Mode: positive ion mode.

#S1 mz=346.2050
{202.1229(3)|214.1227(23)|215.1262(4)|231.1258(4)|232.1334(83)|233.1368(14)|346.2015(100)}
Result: Tentative composition C20H28NO4+. (p = 0.66). tR 1152 s.
Peaks: 346.2015 = C20H28NO4+ (precursor); 232.1334 = C14H18NO2+; 214.1227 = C14H16NO+

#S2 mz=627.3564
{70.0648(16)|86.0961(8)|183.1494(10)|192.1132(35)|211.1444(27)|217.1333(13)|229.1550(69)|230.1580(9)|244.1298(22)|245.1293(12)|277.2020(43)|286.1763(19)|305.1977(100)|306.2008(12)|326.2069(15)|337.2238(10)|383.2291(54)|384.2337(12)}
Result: C32H47N6O7+; most likely C32H46N6O7 as [M+H]+. No structure assigned. (p = 0.94). tR 1120 s.
Chance of each structure for C32H46N6O7 [M+H]+: Isoleucine, L-prolyl-phenylalanyl-prolylglycyl-prolyl-, CCC(C)C(NC(=O)C1CCCN1C(=O)CNC(=O)C1CCCN1C(=O)C(Cc1ccccc1)NC(=O)C1CCCN1)C(=O)O: 0.41; not listed: 0.59
Peaks: 383.2291 = C18H31N4O5+; 326.2069 = C16H28N3O4+; 305.1977 = C16H25N4O2+; 286.1763 = C13H24N3O4+; 245.1293 = C14H17N2O2+; 244.1298 = C10H18N3O4+; 229.1550 = C11H21N2O3+; 217.1333 = C13H17N2O+; 211.1444 = C11H19N2O2+; 192.1132 = C10H14N3O+; 183.1494 = C10H19N2O+; 86.0961 = C5H12N+; 70.0648 = C4H8N+

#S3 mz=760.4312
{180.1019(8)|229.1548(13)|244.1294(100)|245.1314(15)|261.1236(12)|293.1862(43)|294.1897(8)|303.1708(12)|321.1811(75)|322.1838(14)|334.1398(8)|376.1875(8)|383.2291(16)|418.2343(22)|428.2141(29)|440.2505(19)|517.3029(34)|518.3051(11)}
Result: Unassigned. tR 1124 s.

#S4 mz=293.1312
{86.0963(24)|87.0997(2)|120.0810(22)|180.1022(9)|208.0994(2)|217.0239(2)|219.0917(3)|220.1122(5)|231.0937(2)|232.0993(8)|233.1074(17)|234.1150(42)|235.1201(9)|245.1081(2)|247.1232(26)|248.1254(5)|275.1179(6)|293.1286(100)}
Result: C18H17N2O2+; most likely C18H16N2O2 as [M+H]+. No structure assigned. (p = 0.88). tR 1132 s.
Peaks: 293.1286 = C18H17N2O2+ (precursor); 275.1179 = C18H15N2O+ loss of H2O; 247.1232 = C17H15N2+ loss of CH2O2; 245.1081 = C17H13N2+ loss of CH4O2; 234.1150 = C16H14N2+•; 233.1074 = C16H13N2+ loss of C2H4O2; 232.0993 = C16H12N2+•; 220.1122 = C16H14N+ loss of C2H3NO2; 219.0917 = C15H11N2+ loss of C3H6O2; 120.0810 = C8H10N+

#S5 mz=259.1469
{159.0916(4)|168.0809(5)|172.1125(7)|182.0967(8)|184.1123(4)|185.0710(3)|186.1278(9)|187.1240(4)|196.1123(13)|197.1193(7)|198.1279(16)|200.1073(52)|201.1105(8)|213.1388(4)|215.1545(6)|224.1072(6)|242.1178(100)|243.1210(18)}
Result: C15H19N2O2+; most likely C15H18N2O2 as [M+H]+. No structure assigned. Class: Indoles and derivatives. (p = 0.98). tR 1164 s.
Peaks: 242.1178 = C15H16NO2+ loss of NH3; 224.1072 = C15H14NO+ loss of H2O + NH3; 215.1545 = C14H19N2+ loss of CO2; 213.1388 = C14H17N2+ loss of CH2O2; 200.1073 = C13H14NO+ loss of C2H5NO; 198.1279 = C14H16N+ loss of CH3NO2; 196.1123 = C14H14N+ loss of CH5NO2; 186.1278 = C13H16N+ loss of C2H3NO2; 182.0967 = C13H12N+ loss of C2H7NO2; 172.1125 = C12H14N+ loss of C3H5NO2; 168.0809 = C12H10N+ loss of C3H9NO2

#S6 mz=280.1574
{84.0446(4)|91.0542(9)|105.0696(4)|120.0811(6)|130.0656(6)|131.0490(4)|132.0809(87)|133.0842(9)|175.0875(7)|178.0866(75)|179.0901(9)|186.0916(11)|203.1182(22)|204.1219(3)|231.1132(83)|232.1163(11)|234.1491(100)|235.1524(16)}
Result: Ion formula C15H22NO4+; adduct and structure open. Class: Carboxylic acids and derivatives. (p = 1.00). tR 1144 s.
Peaks: 234.1491 = C14H20NO2+ loss of CH2O2; 186.0916 = C12H12NO+ loss of C3H10O3; 178.0866 = C10H12NO2+; 132.0809 = C9H10N+; 131.0490 = C9H7O+; 130.0656 = C9H8N+; 120.0811 = C8H10N+; 105.0696 = C8H9+; 91.0542 = C7H7+; 84.0446 = C4H6NO+

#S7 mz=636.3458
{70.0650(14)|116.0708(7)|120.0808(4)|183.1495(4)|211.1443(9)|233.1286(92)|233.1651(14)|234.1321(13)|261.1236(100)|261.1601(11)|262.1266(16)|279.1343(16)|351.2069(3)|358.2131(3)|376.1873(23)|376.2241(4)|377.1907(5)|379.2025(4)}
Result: C34H46N5O7+; most likely C34H45N5O7 as [M+H]+. No structure assigned. (p = 1.00). tR 1140 s.
Chance of each structure for C34H45N5O7 [M+H]+: CCC(C)C(NC(=O)C(N)Cc1ccccc1)C(=O)N1CCCC1C(=O)NC(Cc1ccc(O)cc1)C(=O)N1CCCC1C(=O)O (in silico): 0.07; CC(C)CC(NC(=O)C(N)Cc1ccccc1)C(=O)N1CCCC1C(=O)NC(Cc1ccc(O)cc1)C(=O)N1CCCC1C(=O)O (in silico): 0.05; not listed: 0.88
Peaks: 379.2025 = C23H27N2O3+; 376.2241 = C20H30N3O4+; 376.1873 = C19H26N3O5+; 279.1343 = C14H19N2O4+; 261.1601 = C15H21N2O2+; 261.1236 = C14H17N2O3+; 233.1651 = C14H21N2O+; 233.1286 = C13H17N2O2+; 211.1443 = C11H19N2O2+; 183.1495 = C10H19N2O+; 116.0708 = C5H10NO2+; 70.0650 = C4H8N+

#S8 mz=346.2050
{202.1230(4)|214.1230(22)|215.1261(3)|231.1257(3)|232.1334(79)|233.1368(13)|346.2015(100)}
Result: Tentative composition C20H28NO4+. (p = 0.66). tR 1153 s.
Peaks: 346.2015 = C20H28NO4+ (precursor); 232.1334 = C14H18NO2+; 214.1230 = C14H16NO+; 202.1230 = C13H16NO+

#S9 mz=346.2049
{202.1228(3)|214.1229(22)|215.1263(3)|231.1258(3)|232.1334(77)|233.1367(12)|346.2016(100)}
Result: Tentative composition C20H28NO4+. (p = 0.66). tR 1154 s.
Peaks: 346.2016 = C20H28NO4+ (precursor); 232.1334 = C14H18NO2+; 214.1229 = C14H16NO+; 202.1228 = C13H16NO+

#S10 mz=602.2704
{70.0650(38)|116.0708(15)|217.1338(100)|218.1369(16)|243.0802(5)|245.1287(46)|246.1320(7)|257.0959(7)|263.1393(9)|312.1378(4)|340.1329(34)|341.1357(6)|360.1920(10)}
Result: C29H40N5O7S+; most likely C29H39N5O7S as [M+H]+. No structure assigned. (p = 0.96). tR 1173 s.
Chance of each structure for C29H39N5O7S [M+H]+: CSCCC(NC(=O)C1CCC(=O)N1)C(=O)N1CCCC1C(=O)NC(Cc1ccccc1)C(=O)N1CCCC1C(=O)O (in silico): 0.22; not listed: 0.78
Peaks: 340.1329 = C15H22N3O4S+; 263.1393 = C14H19N2O3+; 245.1287 = C14H17N2O2+; 217.1338 = C13H17N2O+; 116.0708 = C5H10NO2+; 70.0650 = C4H8N+

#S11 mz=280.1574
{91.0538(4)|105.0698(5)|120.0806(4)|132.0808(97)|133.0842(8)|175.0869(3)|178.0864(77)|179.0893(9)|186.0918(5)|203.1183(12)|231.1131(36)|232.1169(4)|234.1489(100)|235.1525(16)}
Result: Ion formula C15H22NO4+; adduct and structure open. Class: Carboxylic acids and derivatives. (p = 1.00). tR 1145 s.
Peaks: 234.1489 = C14H20NO2+ loss of CH2O2; 186.0918 = C12H12NO+ loss of C3H10O3; 178.0864 = C10H12NO2+; 132.0808 = C9H10N+; 105.0698 = C8H9+; 91.0538 = C7H7+

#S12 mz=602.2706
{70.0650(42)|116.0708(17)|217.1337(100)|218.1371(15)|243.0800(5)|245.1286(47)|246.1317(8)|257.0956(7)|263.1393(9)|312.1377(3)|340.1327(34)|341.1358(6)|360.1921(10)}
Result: C29H40N5O7S+; most likely C29H39N5O7S as [M+H]+. No structure assigned. (p = 0.96). tR 1174 s.
Chance of each structure for C29H39N5O7S [M+H]+: CSCCC(NC(=O)C1CCC(=O)N1)C(=O)N1CCCC1C(=O)NC(Cc1ccccc1)C(=O)N1CCCC1C(=O)O (in silico): 0.22; not listed: 0.78
Peaks: 340.1327 = C15H22N3O4S+; 263.1393 = C14H19N2O3+; 245.1286 = C14H17N2O2+; 217.1337 = C13H17N2O+; 116.0708 = C5H10NO2+; 70.0650 = C4H8N+

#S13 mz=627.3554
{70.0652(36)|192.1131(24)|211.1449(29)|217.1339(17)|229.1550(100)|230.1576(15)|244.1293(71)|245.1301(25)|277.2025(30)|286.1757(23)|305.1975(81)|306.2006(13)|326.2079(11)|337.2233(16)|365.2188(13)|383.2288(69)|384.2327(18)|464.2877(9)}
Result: C32H47N6O7+; most likely C32H46N6O7 as [M+H]+. No structure assigned. (p = 0.94). tR 1122 s.
Chance of each structure for C32H46N6O7 [M+H]+: Isoleucine, L-prolyl-phenylalanyl-prolylglycyl-prolyl-, CCC(C)C(NC(=O)C1CCCN1C(=O)CNC(=O)C1CCCN1C(=O)C(Cc1ccccc1)NC(=O)C1CCCN1)C(=O)O: 0.41; not listed: 0.59
Peaks: 464.2877 = C23H38N5O5+; 383.2288 = C18H31N4O5+; 365.2188 = C18H29N4O4+; 326.2079 = C16H28N3O4+; 305.1975 = C16H25N4O2+; 286.1757 = C13H24N3O4+; 277.2025 = C15H25N4O+; 244.1293 = C10H18N3O4+; 229.1550 = C11H21N2O3+; 217.1339 = C13H17N2O+; 211.1449 = C11H19N2O2+; 192.1131 = C10H14N3O+; 70.0652 = C4H8N+

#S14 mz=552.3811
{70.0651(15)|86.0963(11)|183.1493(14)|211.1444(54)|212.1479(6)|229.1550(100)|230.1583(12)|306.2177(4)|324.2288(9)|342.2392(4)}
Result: C28H50N5O6+; most likely C28H49N5O6 as [M+H]+. No structure assigned. Class: Carboxylic acids and derivatives. (p = 0.97). tR 1110 s.
Chance of each structure for C28H49N5O6 [M+H]+: CC(C)CC(N)C(=O)N1CCCC1C(=O)NC(CC(C)C)C(=O)N1CCCC1C(=O)NC(CC(C)C)C(=O)O: 0.33; CCC(C)C(N)C(=O)N1CCCC1C(=O)NC(C(=O)N1CCCC1C(=O)NC(C(=O)O)C(C)CC)C(C)CC (in silico): 0.10; not listed: 0.57
Peaks: 342.2392 = C17H32N3O4+; 324.2288 = C17H30N3O3+; 229.1550 = C11H21N2O3+; 211.1444 = C11H19N2O2+; 183.1493 = C10H19N2O+; 86.0963 = C5H12N+; 70.0651 = C4H8N+

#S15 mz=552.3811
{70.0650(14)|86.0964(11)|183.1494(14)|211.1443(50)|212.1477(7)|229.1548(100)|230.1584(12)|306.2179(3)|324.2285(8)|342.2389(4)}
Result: C28H50N5O6+; most likely C28H49N5O6 as [M+H]+. No structure assigned. Class: Carboxylic acids and derivatives. (p = 0.97). tR 1113 s.
Chance of each structure for C28H49N5O6 [M+H]+: CC(C)CC(N)C(=O)N1CCCC1C(=O)NC(CC(C)C)C(=O)N1CCCC1C(=O)NC(CC(C)C)C(=O)O: 0.33; CCC(C)C(N)C(=O)N1CCCC1C(=O)NC(C(=O)N1CCCC1C(=O)NC(C(=O)O)C(C)CC)C(C)CC (in silico): 0.10; not listed: 0.57
Peaks: 342.2389 = C17H32N3O4+; 324.2285 = C17H30N3O3+; 229.1548 = C11H21N2O3+; 211.1443 = C11H19N2O2+; 183.1494 = C10H19N2O+; 86.0964 = C5H12N+; 70.0650 = C4H8N+

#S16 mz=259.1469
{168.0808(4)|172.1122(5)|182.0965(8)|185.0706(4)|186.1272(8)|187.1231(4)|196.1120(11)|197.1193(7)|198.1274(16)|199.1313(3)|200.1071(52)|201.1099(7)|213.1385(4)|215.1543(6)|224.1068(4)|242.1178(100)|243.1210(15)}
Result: C15H19N2O2+; most likely C15H18N2O2 as [M+H]+. No structure assigned. (p = 0.99). tR 1161 s.
Peaks: 242.1178 = C15H16NO2+ loss of NH3; 224.1068 = C15H14NO+ loss of H2O + NH3; 215.1543 = C14H19N2+ loss of CO2; 200.1071 = C13H14NO+ loss of C2H5NO; 198.1274 = C14H16N+ loss of CH3NO2; 196.1120 = C14H14N+ loss of CH5NO2; 186.1272 = C13H16N+ loss of C2H3NO2; 182.0965 = C13H12N+ loss of C2H7NO2; 172.1122 = C12H14N+ loss of C3H5NO2

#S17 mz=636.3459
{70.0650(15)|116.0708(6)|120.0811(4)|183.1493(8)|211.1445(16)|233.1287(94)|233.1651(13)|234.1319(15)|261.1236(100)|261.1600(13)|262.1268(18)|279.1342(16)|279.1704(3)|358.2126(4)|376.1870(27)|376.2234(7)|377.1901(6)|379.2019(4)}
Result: C34H46N5O7+; most likely C34H45N5O7 as [M+H]+. No structure assigned. (p = 0.99). tR 1139 s.
Chance of each structure for C34H45N5O7 [M+H]+: CCC(C)C(NC(=O)C(N)Cc1ccccc1)C(=O)N1CCCC1C(=O)NC(Cc1ccc(O)cc1)C(=O)N1CCCC1C(=O)O (in silico): 0.07; CC(C)CC(NC(=O)C(N)Cc1ccccc1)C(=O)N1CCCC1C(=O)NC(Cc1ccc(O)cc1)C(=O)N1CCCC1C(=O)O (in silico): 0.05; not listed: 0.88
Peaks: 376.2234 = C20H30N3O4+; 376.1870 = C19H26N3O5+; 279.1342 = C14H19N2O4+; 261.1600 = C15H21N2O2+; 261.1236 = C14H17N2O3+; 233.1651 = C14H21N2O+; 233.1287 = C13H17N2O2+; 211.1445 = C11H19N2O2+; 183.1493 = C10H19N2O+; 116.0708 = C5H10NO2+; 70.0650 = C4H8N+

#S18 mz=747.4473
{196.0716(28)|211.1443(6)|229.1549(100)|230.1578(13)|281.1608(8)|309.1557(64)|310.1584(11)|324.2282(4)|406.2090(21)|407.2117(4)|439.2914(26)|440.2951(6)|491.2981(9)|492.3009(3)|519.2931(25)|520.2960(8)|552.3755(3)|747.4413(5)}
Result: C36H59N8O9+; most likely C36H58N8O9 as [M+H]+. No structure assigned. (p = 0.92). tR 1138 s.
Peaks: 747.4413 = C36H59N8O9+ (precursor); 519.2931 = C25H39N6O6+; 324.2282 = C17H30N3O3+; 229.1549 = C11H21N2O3+; 211.1443 = C11H19N2O2+; 196.0716 = C8H10N3O3+

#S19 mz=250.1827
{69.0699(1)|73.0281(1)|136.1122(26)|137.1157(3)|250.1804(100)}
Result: Ion formula C15H24NO2+; adduct and structure open. (p = 1.00). tR 1134 s.
Peaks: 250.1804 = C15H24NO2+ (precursor); 136.1122 = C9H14N+

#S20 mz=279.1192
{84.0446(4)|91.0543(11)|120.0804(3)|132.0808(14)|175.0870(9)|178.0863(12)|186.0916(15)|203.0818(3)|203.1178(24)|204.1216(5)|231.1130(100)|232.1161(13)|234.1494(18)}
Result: C14H19N2O2S+; most likely C14H18N2O2S as [M+H]+. No structure assigned. Class: Carboxylic acids and derivatives. (p = 0.96). tR 1141 s.
Chance of each structure for C14H18N2O2S [M+H]+: 3-benzyl-6-(2-methylsulfanylethyl)piperazine-2,5-dione, CSCCC1NC(=O)C(Cc2ccccc2)NC1=O (in silico): 0.21; not listed: 0.79
Peaks: 231.1130 = C13H15N2O2+ loss of CH4S; 203.1178 = C12H15N2O+ loss of C2H4OS; 186.0916 = C12H12NO+ loss of C2H7NOS; 178.0863 = C10H12NO2+; 175.0870 = C10H11N2O+; 132.0808 = C9H10N+; 91.0543 = C7H7+

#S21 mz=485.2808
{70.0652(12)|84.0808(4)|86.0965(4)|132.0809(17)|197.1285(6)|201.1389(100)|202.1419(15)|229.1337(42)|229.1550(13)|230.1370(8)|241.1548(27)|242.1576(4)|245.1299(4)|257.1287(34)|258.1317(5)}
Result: Ion formula C26H37N4O5+; adduct and structure open. Class: Carboxylic acids and derivatives. (p = 0.98). tR 1102 s.
Peaks: 257.1287 = C15H17N2O2+; 241.1548 = C12H21N2O3+; 229.1550 = C11H21N2O3+; 229.1337 = C14H17N2O+; 201.1389 = C13H17N2+; 197.1285 = C10H17N2O2+; 132.0809 = C9H10N+; 86.0965 = C5H12N+; 84.0808 = C5H10N+; 70.0652 = C4H8N+

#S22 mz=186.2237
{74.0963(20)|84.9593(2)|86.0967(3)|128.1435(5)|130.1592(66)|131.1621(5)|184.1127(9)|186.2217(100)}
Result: Ion formula C12H28N+; adduct and structure open. Class: Organonitrogen compounds. (p = 0.99). tR 1178 s.
Peaks: 186.2217 = C12H28N+ (precursor); 130.1592 = C8H20N+ loss of C4H8; 128.1435 = C8H18N+ loss of C4H10; 86.0967 = C5H12N+; 74.0963 = C4H12N+

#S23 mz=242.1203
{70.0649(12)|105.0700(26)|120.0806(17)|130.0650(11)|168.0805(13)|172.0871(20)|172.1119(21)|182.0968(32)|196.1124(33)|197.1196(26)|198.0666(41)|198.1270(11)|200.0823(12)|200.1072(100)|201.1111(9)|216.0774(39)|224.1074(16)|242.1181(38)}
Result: Ion formula C15H16NO2+; adduct and structure open. (p = 0.93). tR 1166 s.
Peaks: 242.1181 = C15H16NO2+ (precursor); 224.1074 = C15H14NO+ loss of H2O; 200.1072 = C13H14NO+ loss of C2H2O; 198.1270 = C14H16N+ loss of CO2; 197.1196 = C14H15N+•; 196.1124 = C14H14N+ loss of CH2O2; 182.0968 = C13H12N+ loss of C2H4O2; 172.1119 = C12H14N+ loss of C3H2O2; 168.0805 = C12H10N+ loss of C3H6O2; 130.0650 = C9H8N+; 120.0806 = C8H10N+; 105.0700 = C8H9+; 70.0649 = C4H8N+

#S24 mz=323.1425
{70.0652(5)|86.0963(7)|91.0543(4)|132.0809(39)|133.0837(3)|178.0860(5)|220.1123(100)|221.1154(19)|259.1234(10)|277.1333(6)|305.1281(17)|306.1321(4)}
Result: C19H19N2O3+; most likely C19H18N2O3 as [M+H]+. No structure assigned. (p = 0.88). tR 1144 s.
Chance of each structure for C19H18N2O3 [M+H]+: O=C(CNC(Cc1ccccc1)C(=O)O)c1c[nH]c2ccccc12 (in silico): 0.19; not listed: 0.81
Peaks: 305.1281 = C19H17N2O2+ loss of H2O; 277.1333 = C18H17N2O+ loss of CH2O2; 259.1234 = C18H15N2+ loss of CH2O2 + H2O; 220.1123 = C16H14N+; 178.0860 = C10H12NO2+; 132.0809 = C9H10N+; 86.0963 = C5H12N+; 70.0652 = C4H8N+

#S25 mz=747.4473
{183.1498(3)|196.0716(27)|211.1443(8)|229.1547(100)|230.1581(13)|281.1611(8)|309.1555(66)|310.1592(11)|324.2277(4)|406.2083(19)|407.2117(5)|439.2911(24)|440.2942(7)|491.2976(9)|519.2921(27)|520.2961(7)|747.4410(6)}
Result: C36H59N8O9+; most likely C36H58N8O9 as [M+H]+. No structure assigned. (p = 0.92). tR 1135 s.
Peaks: 747.4410 = C36H59N8O9+ (precursor); 519.2921 = C25H39N6O6+; 324.2277 = C17H30N3O3+; 281.1611 = C13H21N4O3+; 229.1547 = C11H21N2O3+; 211.1443 = C11H19N2O2+; 196.0716 = C8H10N3O3+

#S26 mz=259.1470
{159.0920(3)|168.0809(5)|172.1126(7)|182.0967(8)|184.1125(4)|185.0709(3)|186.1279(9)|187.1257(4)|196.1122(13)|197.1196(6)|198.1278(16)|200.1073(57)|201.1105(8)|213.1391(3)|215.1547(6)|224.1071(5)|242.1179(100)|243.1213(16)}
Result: C15H19N2O2+; most likely C15H18N2O2 as [M+H]+. No structure assigned. Class: Indoles and derivatives. (p = 0.99). tR 1162 s.
Peaks: 242.1179 = C15H16NO2+ loss of NH3; 224.1071 = C15H14NO+ loss of H2O + NH3; 215.1547 = C14H19N2+ loss of CO2; 200.1073 = C13H14NO+ loss of C2H5NO; 198.1278 = C14H16N+ loss of CH3NO2; 196.1122 = C14H14N+ loss of CH5NO2; 186.1279 = C13H16N+ loss of C2H3NO2; 182.0967 = C13H12N+ loss of C2H7NO2; 172.1126 = C12H14N+ loss of C3H5NO2; 168.0809 = C12H10N+ loss of C3H9NO2

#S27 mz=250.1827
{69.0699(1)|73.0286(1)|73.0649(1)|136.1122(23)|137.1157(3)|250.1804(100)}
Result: Ion formula C15H24NO2+; adduct and structure open. (p = 1.00). tR 1133 s.
Peaks: 250.1804 = C15H24NO2+ (precursor); 136.1122 = C9H14N+; 73.0649 = C4H9O+; 73.0286 = C3H5O2+; 69.0699 = C5H9+

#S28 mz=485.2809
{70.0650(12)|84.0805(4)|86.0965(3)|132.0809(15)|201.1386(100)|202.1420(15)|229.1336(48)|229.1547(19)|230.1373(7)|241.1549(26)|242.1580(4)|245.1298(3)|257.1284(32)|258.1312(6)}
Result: Ion formula C26H37N4O5+; adduct and structure open. Class: Carboxylic acids and derivatives. (p = 0.98). tR 1103 s.
Peaks: 257.1284 = C15H17N2O2+; 241.1549 = C12H21N2O3+; 229.1547 = C11H21N2O3+; 229.1336 = C14H17N2O+; 201.1386 = C13H17N2+; 132.0809 = C9H10N+; 84.0805 = C5H10N+; 70.0650 = C4H8N+

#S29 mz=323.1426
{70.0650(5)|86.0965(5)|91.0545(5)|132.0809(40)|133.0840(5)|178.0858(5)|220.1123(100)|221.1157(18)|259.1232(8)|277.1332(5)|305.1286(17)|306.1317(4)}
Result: C19H19N2O3+; most likely C19H18N2O3 as [M+H]+. No structure assigned. (p = 0.88). tR 1142 s.
Chance of each structure for C19H18N2O3 [M+H]+: O=C(CNC(Cc1ccccc1)C(=O)O)c1c[nH]c2ccccc12 (in silico): 0.19; not listed: 0.81
Peaks: 305.1286 = C19H17N2O2+ loss of H2O; 277.1332 = C18H17N2O+ loss of CH2O2; 259.1232 = C18H15N2+ loss of CH2O2 + H2O; 220.1123 = C16H14N+; 178.0858 = C10H12NO2+; 132.0809 = C9H10N+; 91.0545 = C7H7+; 86.0965 = C5H12N+; 70.0650 = C4H8N+

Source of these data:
MS platform: maXis
Preparation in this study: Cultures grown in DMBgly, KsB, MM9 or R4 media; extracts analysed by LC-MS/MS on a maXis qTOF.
Run type: medium control
Medium: MM9
Study: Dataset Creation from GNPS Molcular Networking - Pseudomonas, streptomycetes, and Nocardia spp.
